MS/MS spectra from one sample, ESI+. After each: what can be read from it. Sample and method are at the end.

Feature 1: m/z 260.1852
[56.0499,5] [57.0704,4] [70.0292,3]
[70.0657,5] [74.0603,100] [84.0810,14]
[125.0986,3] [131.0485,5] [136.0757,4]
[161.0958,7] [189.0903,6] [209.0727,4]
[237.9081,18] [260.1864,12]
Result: The ion is C13H26NO4+. RT = 147 s.
Fragment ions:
- 56.0499: C3H6N+
- 70.0657: C4H8N+
- 74.0603: C3H8NO+
- 84.0810: C5H10N+
- 131.0485: C9H7O+
- 136.0757: C8H10NO+
- 161.0958: C11H13O+ (C2H13NO3 lost)
- 260.1864: C13H26NO4+ (precursor)

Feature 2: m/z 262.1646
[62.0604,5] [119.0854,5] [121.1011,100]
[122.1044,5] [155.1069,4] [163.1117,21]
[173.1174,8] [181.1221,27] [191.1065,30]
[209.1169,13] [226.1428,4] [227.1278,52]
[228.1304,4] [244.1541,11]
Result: The ion is C12H24NO5+. RT = 161 s.
Fragment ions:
- 119.0854: C9H11+
- 121.1011: C9H13+
- 163.1117: C11H15O+ (CH9NO4 lost)
- 173.1174: C9H17O3+ (C3H7NO2 lost)
- 181.1221: C11H17O2+ (CH7NO3 lost)
- 191.1065: C12H15O2+ (H9NO3 lost)
- 209.1169: C12H17O3+ (2 H2O + NH3 lost)
- 227.1278: C12H19O4+ (H2O + NH3 lost)
- 244.1541: C12H22NO4+ (H2O lost)

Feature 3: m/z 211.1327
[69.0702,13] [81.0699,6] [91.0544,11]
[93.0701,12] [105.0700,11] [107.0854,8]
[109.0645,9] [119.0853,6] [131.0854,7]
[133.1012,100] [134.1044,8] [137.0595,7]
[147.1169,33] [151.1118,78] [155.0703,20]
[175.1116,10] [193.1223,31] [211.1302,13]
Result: Putatively Jasmonic acid (C12H18O3, [M+H]+): CCC=CCC1C(=O)CCC1CC(=O)O Stereochemistry is not determined. RT = 164 s.
Fragment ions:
- 69.0702: C5H9+ (*CC=CCC)
- 81.0699: C6H9+
- 91.0544: C7H7+
- 93.0701: C7H9+
- 105.0700: C8H9+
- 107.0854: C8H11+
- 109.0645: C7H9O+
- 119.0853: C9H11+ (C3H8O3 lost)
- 131.0854: C10H11+ (C2H8O3 lost)
- 133.1012: C10H13+ (C2H6O3 lost)
- 137.0595: C8H9O2+ (C4H10O lost)
- 147.1169: C11H15+ (CH2O2 + H2O lost)
- 151.1118: C10H15O+ (*C1CCC(=O)C1CC=CCC)
- 155.0703: C8H11O3+ (*CC1C(=O)CCC1CC(=O)O)
- 175.1116: C12H15O+ (2 H2O lost)
- 193.1223: C12H17O2+ (H2O lost)

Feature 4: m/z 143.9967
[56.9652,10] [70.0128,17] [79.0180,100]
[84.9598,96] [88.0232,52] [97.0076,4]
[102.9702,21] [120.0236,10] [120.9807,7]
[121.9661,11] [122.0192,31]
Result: Unknown. RT = 155 s

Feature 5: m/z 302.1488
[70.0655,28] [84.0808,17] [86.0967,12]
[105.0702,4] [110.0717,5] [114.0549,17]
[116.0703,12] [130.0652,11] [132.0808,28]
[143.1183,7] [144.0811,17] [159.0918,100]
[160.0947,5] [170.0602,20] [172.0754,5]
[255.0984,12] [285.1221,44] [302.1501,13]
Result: [M+H]+ of C16H19N3O3: trp-pro, NC(Cc1c[nH]c2ccccc12)C(=O)N1CCCC1C(=O)O, or an isomer much like it. RT = 152 s.
Possible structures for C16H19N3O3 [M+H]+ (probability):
- 91% trp-pro, NC(Cc1c[nH]c2ccccc12)C(=O)N1CCCC1C(=O)O
- 9% other
Fragment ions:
- 70.0655: C4H8N+
- 84.0808: C5H10N+
- 86.0967: C5H12N+
- 110.0717: C5H8N3+
- 114.0549: C5H8NO2+
- 116.0703: C5H10NO2+
- 130.0652: C9H8N+
- 132.0808: C9H10N+
- 143.1183: C7H15N2O+
- 144.0811: C10H10N+
- 159.0918: C10H11N2+
- 170.0602: C11H8NO+
- 172.0754: C11H10NO+
- 285.1221: C16H17N2O3+ (NH3 lost)
- 302.1501: C16H20N3O3+ (precursor)

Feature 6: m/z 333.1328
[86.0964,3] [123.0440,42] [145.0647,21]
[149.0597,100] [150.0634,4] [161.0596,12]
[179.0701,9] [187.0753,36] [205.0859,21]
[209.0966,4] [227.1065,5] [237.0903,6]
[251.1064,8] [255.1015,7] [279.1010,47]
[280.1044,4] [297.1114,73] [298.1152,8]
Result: The ion is C18H21O6+. RT = 161 s.
Fragment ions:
- 123.0440: C7H7O2+
- 145.0647: C10H9O+
- 149.0597: C9H9O2+
- 161.0596: C10H9O2+
- 179.0701: C10H11O3+
- 187.0753: C12H11O2+
- 205.0859: C12H13O3+
- 227.1065: C15H15O2+
- 237.0903: C16H13O2+ (C2H8O4 lost)
- 251.1064: C17H15O2+ (CH6O4 lost)
- 255.1015: C16H15O3+ (C2H6O3 lost)
- 279.1010: C18H15O3+ (3 H2O lost)
- 297.1114: C18H17O4+ (2 H2O lost)

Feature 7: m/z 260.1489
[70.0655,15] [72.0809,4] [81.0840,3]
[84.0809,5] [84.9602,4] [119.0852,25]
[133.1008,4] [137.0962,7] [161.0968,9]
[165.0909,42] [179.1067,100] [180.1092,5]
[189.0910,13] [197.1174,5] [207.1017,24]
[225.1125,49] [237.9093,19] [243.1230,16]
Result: The ion is C12H22NO5+. RT = 166 s.
Fragment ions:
- 119.0852: C9H11+
- 137.0962: C9H13O+
- 161.0968: C11H13O+ (CH9NO4 lost)
- 165.0909: C10H13O2+ (C2H9NO3 lost)
- 179.1067: C11H15O2+ (CH7NO3 lost)
- 189.0910: C12H13O2+ (H9NO3 lost)
- 197.1174: C11H17O3+ (CH5NO2 lost)
- 207.1017: C12H15O3+ (2 H2O + NH3 lost)
- 225.1125: C12H17O4+ (H2O + NH3 lost)
- 243.1230: C12H19O5+ (NH3 lost)

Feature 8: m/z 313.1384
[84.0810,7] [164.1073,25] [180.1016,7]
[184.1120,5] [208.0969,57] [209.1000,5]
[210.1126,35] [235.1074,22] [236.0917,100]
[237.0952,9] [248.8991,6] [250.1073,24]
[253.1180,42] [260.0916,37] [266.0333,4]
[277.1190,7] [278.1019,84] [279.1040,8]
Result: The ion is C14H21N2O6+. RT = 138 s.
Fragment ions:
- 84.0810: C5H10N+
- 164.1073: C10H14NO+
- 180.1016: C10H14NO2+
- 184.1120: C13H14N+
- 208.0969: C11H14NO3+
- 210.1126: C11H16NO3+
- 235.1074: C12H15N2O3+ (C2H6O3 lost)
- 236.0917: C12H14NO4+ (C2H7NO2 lost)
- 250.1073: C13H16NO4+ (CH5NO2 lost)
- 253.1180: C12H17N2O4+ (C2H4O2 lost)
- 260.0916: C14H14NO4+ (2 H2O + NH3 lost)
- 277.1190: C14H17N2O4+ (2 H2O lost)
- 278.1019: C14H16NO5+ (H2O + NH3 lost)

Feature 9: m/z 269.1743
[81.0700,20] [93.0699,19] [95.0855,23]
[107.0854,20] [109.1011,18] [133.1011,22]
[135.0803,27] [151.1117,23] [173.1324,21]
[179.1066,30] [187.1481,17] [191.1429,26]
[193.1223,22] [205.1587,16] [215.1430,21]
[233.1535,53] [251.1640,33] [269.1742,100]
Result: Likely formula C15H24O4 ([M+H]+, ion C15H25O4+). RT = 142 s.
Possible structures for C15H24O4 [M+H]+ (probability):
- 10% Deoxydihydro-artemisinin, CC1CCC2C(C)C(O)OC3OC4(C)CCC1C32O4
- 3% CC1CCC2C(C)COC3OC4(C)CCC1C32OO4
- 87% other
Fragment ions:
- 81.0700: C6H9+
- 93.0699: C7H9+
- 95.0855: C7H11+
- 107.0854: C8H11+
- 109.1011: C8H13+
- 133.1011: C10H13+
- 135.0803: C9H11O+
- 151.1117: C10H15O+
- 173.1324: C13H17+ (C2H8O4 lost)
- 179.1066: C11H15O2+ (C4H10O2 lost)
- 187.1481: C14H19+ (CH6O4 lost)
- 191.1429: C13H19O+ (C2H6O3 lost)
- 193.1223: C12H17O2+ (C3H8O2 lost)
- 205.1587: C14H21O+ (CH2O2 + H2O lost)
- 215.1430: C15H19O+ (3 H2O lost)
- 233.1535: C15H21O2+ (2 H2O lost)
- 251.1640: C15H23O3+ (H2O lost)
- 269.1742: C15H25O4+ (precursor)

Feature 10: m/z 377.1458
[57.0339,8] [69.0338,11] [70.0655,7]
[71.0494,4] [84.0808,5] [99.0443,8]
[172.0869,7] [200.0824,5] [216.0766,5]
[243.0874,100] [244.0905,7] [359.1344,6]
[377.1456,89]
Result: Riboflavin, C17H20N4O6, [M+H]+, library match (level 2). SMILES Cc1cc2nc3c(O)nc(=O)nc-3n(CC(O)C(O)C(O)CO)c2cc1C. RT = 151 s.
Fragment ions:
- 57.0339: C3H5O+
- 69.0338: C4H5O+
- 71.0494: C4H7O+
- 99.0443: C5H7O2+
- 172.0869: C10H10N3+
- 200.0824: C11H10N3O+
- 216.0766: C11H10N3O2+
- 359.1344: C17H19N4O5+ (H2O lost)
- 377.1456: C17H21N4O6+ (precursor)

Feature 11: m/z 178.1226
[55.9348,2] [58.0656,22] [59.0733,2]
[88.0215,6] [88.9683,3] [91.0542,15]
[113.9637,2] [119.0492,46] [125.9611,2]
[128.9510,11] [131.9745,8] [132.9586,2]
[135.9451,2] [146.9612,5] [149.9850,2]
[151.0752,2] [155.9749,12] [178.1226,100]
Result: The ion is C11H16NO+. RT = 137 s.
Possible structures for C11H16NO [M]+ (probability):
- 28% (2-formylphenyl)methyl-trimethylazanium, C[N+](C)(C)Cc1ccccc1C=O
- 17% trimethyl(phenacyl)azanium, C[N+](C)(C)CC(=O)c1ccccc1
- 11% (3-formylphenyl)methyl-trimethylazanium, C[N+](C)(C)Cc1cccc(C=O)c1
- 7% (4-formylphenyl)methyl-trimethylazanium, C[N+](C)(C)Cc1ccc(C=O)cc1
- 37% other
Fragment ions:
- 58.0656: C3H8N+
- 91.0542: C7H7+ (C4H9NO lost)
- 119.0492: C8H7O+ (C3H9N lost)
- 178.1226: C11H16NO+ (precursor)

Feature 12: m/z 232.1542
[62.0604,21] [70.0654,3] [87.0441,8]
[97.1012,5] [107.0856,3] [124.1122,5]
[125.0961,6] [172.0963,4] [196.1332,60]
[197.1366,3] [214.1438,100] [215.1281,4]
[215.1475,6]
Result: The ion is C11H22NO4+. RT = 157 s.
Fragment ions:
- 62.0604: C2H8NO+
- 87.0441: C4H7O2+
- 97.1012: C7H13+
- 124.1122: C8H14N+
- 125.0961: C8H13O+
- 172.0963: C8H14NO3+ (C3H8O lost)
- 196.1332: C11H18NO2+ (2 H2O lost)
- 214.1438: C11H20NO3+ (H2O lost)

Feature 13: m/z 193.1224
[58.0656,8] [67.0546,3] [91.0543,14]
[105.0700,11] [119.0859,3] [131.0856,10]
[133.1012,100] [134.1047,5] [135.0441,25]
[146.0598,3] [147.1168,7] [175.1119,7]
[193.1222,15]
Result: The ion is C12H17O2+. RT = 149 s.
Possible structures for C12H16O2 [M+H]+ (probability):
- 22% CC(=O)OC1CC2CC1C1CC=CC21
- 6% C=C(C)C1C=CC2(C)OC(=O)CC2C1
- 72% other
Fragment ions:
- 91.0543: C7H7+
- 105.0700: C8H9+ (C4H8O2 lost)
- 131.0856: C10H11+ (C2H6O2 lost)
- 133.1012: C10H13+ (C2H4O2 lost)
- 135.0441: C8H7O2+ (C4H10 lost)
- 147.1168: C11H15+ (CH2O2 lost)
- 175.1119: C12H15O+ (H2O lost)
- 193.1222: C12H17O2+ (precursor)

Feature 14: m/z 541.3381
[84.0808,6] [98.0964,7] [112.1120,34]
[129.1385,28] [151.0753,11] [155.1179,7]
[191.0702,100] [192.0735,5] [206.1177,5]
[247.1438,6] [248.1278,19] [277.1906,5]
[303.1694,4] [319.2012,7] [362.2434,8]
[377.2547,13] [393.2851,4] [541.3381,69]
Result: Likely formula C30H44N4O5 ([M+H]+, ion C30H45N4O5+). RT = 154 s.
Fragment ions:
- 84.0808: C5H10N+
- 98.0964: C6H12N+
- 112.1120: C7H14N+
- 129.1385: C7H17N2+
- 151.0753: C9H11O2+
- 155.1179: C8H15N2O+
- 191.0702: C11H11O3+
- 206.1177: C12H16NO2+
- 247.1438: C14H19N2O2+
- 248.1278: C14H18NO3+
- 277.1906: C16H25N2O2+
- 319.2012: C18H27N2O3+
- 362.2434: C20H32N3O3+
- 377.2547: C20H33N4O3+
- 393.2851: C21H37N4O3+
- 541.3381: C30H45N4O5+ (precursor)

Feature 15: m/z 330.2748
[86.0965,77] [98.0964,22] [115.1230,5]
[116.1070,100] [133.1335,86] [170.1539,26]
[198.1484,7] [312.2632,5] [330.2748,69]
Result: Likely formula C17H35N3O3 ([M+H]+, ion C17H36N3O3+). RT = 170 s.
Fragment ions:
- 86.0965: C5H12N+
- 98.0964: C6H12N+
- 115.1230: C6H15N2+
- 116.1070: C6H14NO+
- 133.1335: C6H17N2O+
- 170.1539: C10H20NO+
- 198.1484: C11H20NO2+
- 312.2632: C17H34N3O2+ (H2O lost)
- 330.2748: C17H36N3O3+ (precursor)

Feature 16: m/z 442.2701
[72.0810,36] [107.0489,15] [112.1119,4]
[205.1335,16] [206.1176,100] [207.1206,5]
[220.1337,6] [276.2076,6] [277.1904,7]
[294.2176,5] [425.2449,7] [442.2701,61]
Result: Likely formula C25H35N3O4 ([M+H]+, ion C25H36N3O4+). RT = 170 s.
Possible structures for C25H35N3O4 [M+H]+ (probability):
- 17% NCCCCN(CCCNC(=O)CCc1ccc(O)cc1)C(=O)CCc1ccc(O)cc1 (in silico)
- 3% O=C(CCc1ccc(O)cc1)NCCCCNCCCNC(=O)CCc1ccc(O)cc1 (in silico)
- 80% other
Fragment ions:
- 72.0810: C4H10N+
- 107.0489: C7H7O+
- 205.1335: C12H17N2O+
- 206.1176: C12H16NO2+
- 220.1337: C13H18NO2+
- 276.2076: C16H26N3O+
- 277.1904: C16H25N2O2+
- 294.2176: C16H28N3O2+
- 425.2449: C25H33N2O4+ (NH3 lost)
- 442.2701: C25H36N3O4+ (precursor)

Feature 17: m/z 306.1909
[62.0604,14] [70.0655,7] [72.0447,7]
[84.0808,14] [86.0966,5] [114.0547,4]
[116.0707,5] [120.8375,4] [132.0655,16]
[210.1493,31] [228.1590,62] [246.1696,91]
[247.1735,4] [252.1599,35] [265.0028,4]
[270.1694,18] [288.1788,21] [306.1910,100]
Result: Likely formula C14H27NO6 ([M+H]+, ion C14H28NO6+). RT = 134 s.
Fragment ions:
- 62.0604: C2H8NO+
- 70.0655: C4H8N+
- 72.0447: C3H6NO+
- 84.0808: C5H10N+
- 86.0966: C5H12N+
- 114.0547: C5H8NO2+
- 116.0707: C5H10NO2+
- 132.0655: C5H10NO3+
- 210.1493: C12H20NO2+ (C2H8O4 lost)
- 228.1590: C12H22NO3+ (C2H6O3 lost)
- 246.1696: C12H24NO4+ (C2H4O2 lost)
- 252.1599: C14H22NO3+ (3 H2O lost)
- 270.1694: C14H24NO4+ (2 H2O lost)
- 306.1910: C14H28NO6+ (precursor)

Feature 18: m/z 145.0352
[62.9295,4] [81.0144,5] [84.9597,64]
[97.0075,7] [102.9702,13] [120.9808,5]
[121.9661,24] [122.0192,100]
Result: Unknown. RT = 158 s

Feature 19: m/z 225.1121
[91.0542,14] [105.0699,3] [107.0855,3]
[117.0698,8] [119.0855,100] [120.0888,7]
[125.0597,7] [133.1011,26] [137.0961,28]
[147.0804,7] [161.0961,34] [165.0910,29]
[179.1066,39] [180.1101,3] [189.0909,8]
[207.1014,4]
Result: The ion is C12H17O4+. RT = 163 s.
Fragment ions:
- 91.0542: C7H7+
- 117.0698: C9H9+
- 119.0855: C9H11+
- 125.0597: C7H9O2+
- 133.1011: C10H13+ (C2H4O4 lost)
- 137.0961: C9H13O+ (C3H4O3 lost)
- 147.0804: C10H11O+ (C2H6O3 lost)
- 161.0961: C11H13O+ (CH2O2 + H2O lost)
- 165.0910: C10H13O2+ (C2H4O2 lost)
- 179.1066: C11H15O2+ (CH2O2 lost)
- 189.0909: C12H13O2+ (2 H2O lost)
- 207.1014: C12H15O3+ (H2O lost)

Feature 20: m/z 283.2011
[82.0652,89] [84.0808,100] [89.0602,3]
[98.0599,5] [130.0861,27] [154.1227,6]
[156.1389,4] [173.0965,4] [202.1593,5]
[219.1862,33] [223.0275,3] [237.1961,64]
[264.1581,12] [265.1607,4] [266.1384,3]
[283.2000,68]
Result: The ion is C15H27N2O3+. RT = 157 s.
Fragment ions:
- 82.0652: C5H8N+
- 84.0808: C5H10N+
- 98.0599: C5H8NO+
- 130.0861: C6H12NO2+
- 154.1227: C9H16NO+
- 202.1593: C14H20N+ (CH7NO3 lost)
- 219.1862: C14H23N2+ (CH2O2 + H2O lost)
- 237.1961: C14H25N2O+ (CH2O2 lost)
- 283.2000: C15H27N2O3+ (precursor)

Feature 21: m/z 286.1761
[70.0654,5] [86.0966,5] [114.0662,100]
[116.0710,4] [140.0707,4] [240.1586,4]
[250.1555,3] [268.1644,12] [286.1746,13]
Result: Formula only (level 4): C13H23N3O4, [M+H]+. RT = 153 s.
Fragment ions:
- 70.0654: C4H8N+
- 86.0966: C5H12N+
- 114.0662: C4H8N3O+
- 140.0707: C7H10NO2+
- 268.1644: C13H22N3O3+ (H2O lost)
- 286.1746: C13H24N3O4+ (precursor)

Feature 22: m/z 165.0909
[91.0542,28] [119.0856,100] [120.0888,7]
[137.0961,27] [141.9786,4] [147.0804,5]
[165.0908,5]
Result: The ion is C10H13O2+. RT = 164 s.
Fragment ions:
- 91.0542: C7H7+ (C3H6O2 lost)
- 119.0856: C9H11+ (CH2O2 lost)
- 137.0961: C9H13O+ (CO lost)
- 147.0804: C10H11O+ (H2O lost)
- 165.0908: C10H13O2+ (precursor)

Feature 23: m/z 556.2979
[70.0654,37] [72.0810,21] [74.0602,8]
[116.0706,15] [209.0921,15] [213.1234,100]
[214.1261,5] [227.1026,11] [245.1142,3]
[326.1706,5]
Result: Likely formula C25H41N5O9 ([M+H]+, ion C25H42N5O9+). RT = 136 s.
Possible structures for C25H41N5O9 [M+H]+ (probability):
- 20% CC(=O)NC(C(=O)NC(C(=O)NC(C(=O)N1CCCC1C(=O)N1CCCC1C(=O)O)C(C)C)C(C)O)C(C)O (in silico)
- 80% other
Fragment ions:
- 70.0654: C4H8N+
- 72.0810: C4H10N+
- 74.0602: C3H8NO+
- 116.0706: C5H10NO2+
- 209.0921: C10H13N2O3+
- 213.1234: C10H17N2O3+
- 227.1026: C10H15N2O4+
- 326.1706: C15H24N3O5+

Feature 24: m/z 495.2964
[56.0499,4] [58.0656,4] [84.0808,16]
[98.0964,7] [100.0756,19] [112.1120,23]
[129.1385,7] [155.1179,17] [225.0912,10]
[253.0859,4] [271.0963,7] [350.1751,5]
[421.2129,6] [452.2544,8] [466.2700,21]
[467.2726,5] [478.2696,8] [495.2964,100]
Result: Likely formula C28H38N4O4 ([M+H]+, ion C28H39N4O4+). Class: Macrolactams. RT = 148 s.
Possible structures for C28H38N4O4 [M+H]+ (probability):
- 18% O=C1CC2NCCCNCCCCN(CCCN1)C(=O)CCc1ccc(O)c(c1)Oc1ccc2cc1 (in silico)
- 82% other
Fragment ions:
- 56.0499: C3H6N+
- 58.0656: C3H8N+
- 84.0808: C5H10N+
- 98.0964: C6H12N+
- 100.0756: C5H10NO+
- 112.1120: C7H14N+
- 129.1385: C7H17N2+
- 155.1179: C8H15N2O+
- 225.0912: C15H13O2+
- 253.0859: C16H13O3+
- 271.0963: C16H15O4+
- 350.1751: C22H24NO3+
- 421.2129: C25H29N2O4+ (C3H10N2 lost)
- 452.2544: C26H34N3O4+ (C2H5N lost)
- 466.2700: C27H36N3O4+ (CH3N lost)
- 478.2696: C28H36N3O4+ (NH3 lost)
- 495.2964: C28H39N4O4+ (precursor)

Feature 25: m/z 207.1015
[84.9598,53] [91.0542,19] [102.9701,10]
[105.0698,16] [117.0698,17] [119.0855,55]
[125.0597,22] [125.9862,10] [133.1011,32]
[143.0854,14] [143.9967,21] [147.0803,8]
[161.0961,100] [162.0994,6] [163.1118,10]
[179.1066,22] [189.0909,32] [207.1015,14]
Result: The ion is C12H15O3+. RT = 163 s.
Fragment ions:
- 91.0542: C7H7+
- 105.0698: C8H9+
- 117.0698: C9H9+ (C3H6O3 lost)
- 119.0855: C9H11+ (C3H4O3 lost)
- 125.0597: C7H9O2+ (C5H6O lost)
- 133.1011: C10H13+ (C2H2O3 lost)
- 143.0854: C11H11+ (CH2O2 + H2O lost)
- 147.0803: C10H11O+ (C2H4O2 lost)
- 161.0961: C11H13O+ (CH2O2 lost)
- 163.1118: C11H15O+ (CO2 lost)
- 179.1066: C11H15O2+ (CO lost)
- 189.0909: C12H13O2+ (H2O lost)
- 207.1015: C12H15O3+ (precursor)

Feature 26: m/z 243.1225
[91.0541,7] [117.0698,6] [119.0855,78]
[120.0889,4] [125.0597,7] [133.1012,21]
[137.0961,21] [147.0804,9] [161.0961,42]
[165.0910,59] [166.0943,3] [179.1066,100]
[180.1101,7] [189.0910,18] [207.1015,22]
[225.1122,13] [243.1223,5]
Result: The ion is C12H19O5+. RT = 163 s.
Fragment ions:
- 91.0541: C7H7+
- 117.0698: C9H9+
- 119.0855: C9H11+
- 125.0597: C7H9O2+
- 133.1012: C10H13+
- 137.0961: C9H13O+
- 147.0804: C10H11O+ (C2H8O4 lost)
- 161.0961: C11H13O+ (CH6O4 lost)
- 165.0910: C10H13O2+ (C2H6O3 lost)
- 179.1066: C11H15O2+ (CH2O2 + H2O lost)
- 189.0910: C12H13O2+ (3 H2O lost)
- 207.1015: C12H15O3+ (2 H2O lost)
- 225.1122: C12H17O4+ (H2O lost)
- 243.1223: C12H19O5+ (precursor)

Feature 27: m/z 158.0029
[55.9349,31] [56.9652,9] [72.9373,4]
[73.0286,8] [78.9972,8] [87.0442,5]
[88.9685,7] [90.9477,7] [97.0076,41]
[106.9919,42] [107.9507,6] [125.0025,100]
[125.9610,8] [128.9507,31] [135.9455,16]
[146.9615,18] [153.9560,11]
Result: Unknown. RT = 169 s

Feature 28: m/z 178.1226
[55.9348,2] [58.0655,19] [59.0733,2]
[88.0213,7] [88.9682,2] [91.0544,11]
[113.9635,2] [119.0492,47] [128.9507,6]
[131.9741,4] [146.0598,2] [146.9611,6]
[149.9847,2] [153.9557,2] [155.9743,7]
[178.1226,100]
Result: The ion is C11H16NO+. RT = 159 s.
Possible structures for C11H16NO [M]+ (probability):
- 28% (2-formylphenyl)methyl-trimethylazanium, C[N+](C)(C)Cc1ccccc1C=O
- 17% trimethyl(phenacyl)azanium, C[N+](C)(C)CC(=O)c1ccccc1
- 11% (3-formylphenyl)methyl-trimethylazanium, C[N+](C)(C)Cc1cccc(C=O)c1
- 7% (4-formylphenyl)methyl-trimethylazanium, C[N+](C)(C)Cc1ccc(C=O)cc1
- 37% other
Fragment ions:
- 58.0655: C3H8N+
- 91.0544: C7H7+ (C4H9NO lost)
- 119.0492: C8H7O+ (C3H9N lost)
- 178.1226: C11H16NO+ (precursor)

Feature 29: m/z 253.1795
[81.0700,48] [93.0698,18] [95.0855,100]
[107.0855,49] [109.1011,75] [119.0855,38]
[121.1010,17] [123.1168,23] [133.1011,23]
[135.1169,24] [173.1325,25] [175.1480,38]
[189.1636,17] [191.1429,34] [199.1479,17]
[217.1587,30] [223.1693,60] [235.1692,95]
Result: Likely formula C15H24O3 ([M+H]+, ion C15H25O3+). RT = 156 s.
Fragment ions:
- 81.0700: C6H9+
- 93.0698: C7H9+
- 95.0855: C7H11+
- 107.0855: C8H11+
- 109.1011: C8H13+
- 119.0855: C9H11+
- 121.1010: C9H13+
- 123.1168: C9H15+
- 133.1011: C10H13+
- 135.1169: C10H15+
- 173.1325: C13H17+ (C2H8O3 lost)
- 175.1480: C13H19+ (C2H6O3 lost)
- 189.1636: C14H21+ (CH2O2 + H2O lost)
- 191.1429: C13H19O+ (C2H6O2 lost)
- 199.1479: C15H19+ (3 H2O lost)
- 217.1587: C15H21O+ (2 H2O lost)
- 223.1693: C14H23O2+ (CH2O lost)
- 235.1692: C15H23O2+ (H2O lost)

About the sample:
Organism or sample type: Mus musculus
Acquired on: Q Exactive
Preparation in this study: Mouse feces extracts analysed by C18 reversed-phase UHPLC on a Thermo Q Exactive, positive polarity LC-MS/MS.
Medium: normal chow diet
Material: feces
Genotype: Fpr1 knockout
Study: SEED - Fpr1
